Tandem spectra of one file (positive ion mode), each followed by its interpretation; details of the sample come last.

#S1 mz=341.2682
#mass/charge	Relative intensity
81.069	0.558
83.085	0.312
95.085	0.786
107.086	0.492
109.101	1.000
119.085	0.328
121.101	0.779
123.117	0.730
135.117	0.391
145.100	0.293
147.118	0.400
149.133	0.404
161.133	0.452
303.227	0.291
The ion is C20H37O4+. Estimated probability 0.99. Eluted at 789 s.
Fragment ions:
  81.069 = C6H9+
  83.085 = C6H11+
  95.085 = C7H11+
  107.086 = C8H11+
  109.101 = C8H13+
  119.085 = C9H11+
  121.101 = C9H13+
  123.117 = C9H15+
  135.117 = C10H15+
  145.100 = C11H13+
  147.118 = C11H15+
  149.133 = C11H17+
  161.133 = C12H17+

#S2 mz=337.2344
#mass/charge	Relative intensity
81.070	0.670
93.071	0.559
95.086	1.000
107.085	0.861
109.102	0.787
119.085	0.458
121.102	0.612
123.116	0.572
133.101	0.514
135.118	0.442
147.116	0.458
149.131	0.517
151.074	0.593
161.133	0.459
The ion is C20H33O4+. Estimated probability 0.98. Eluted at 802 s.
Fragment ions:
  81.070 = C6H9+
  93.071 = C7H9+
  95.086 = C7H11+
  107.085 = C8H11+
  109.102 = C8H13+
  119.085 = C9H11+
  121.102 = C9H13+
  123.116 = C9H15+
  133.101 = C10H13+
  135.118 = C10H15+
  147.116 = C11H15+
  149.131 = C11H17+
  151.074 = C9H11O2+
  161.133 = C12H17+

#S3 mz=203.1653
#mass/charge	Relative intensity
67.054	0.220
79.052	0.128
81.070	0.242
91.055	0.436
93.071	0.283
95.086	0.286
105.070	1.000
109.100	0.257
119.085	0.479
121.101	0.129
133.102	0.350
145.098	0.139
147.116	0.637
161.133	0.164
The ion is C11H23O3+. Estimated probability 0.97. Eluted at 960 s.
Fragment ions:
  67.054 = C5H7+
  81.070 = C6H9+
  91.055 = C7H7+
  93.071 = C7H9+
  95.086 = C7H11+
  105.070 = C8H9+ (C3H14O3 lost)
  109.100 = C8H13+ (C3H10O3 lost)
  119.085 = C9H11+ (C2H12O3 lost)
  121.101 = C9H13+ (C2H10O3 lost)
  133.102 = C10H13+ (CH10O3 lost)

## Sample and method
Species: Eremophila granitica
MS platform: micrOTOF-Q II
Study design: Leaf extracts of 291 species and subspecies of the plant tribe Myoporeae, mainly Eremophila, were profiled by untargeted LC-MS/MS to build a molecular network of chemical diversity. Samples are grouped by phylogenetic clade, leaf traits, pollination, distribution and traditional use. Pooled QC samples are included.
Sample: phylogenetic clade: h12; material: leaf extract; setting: eremean
Study: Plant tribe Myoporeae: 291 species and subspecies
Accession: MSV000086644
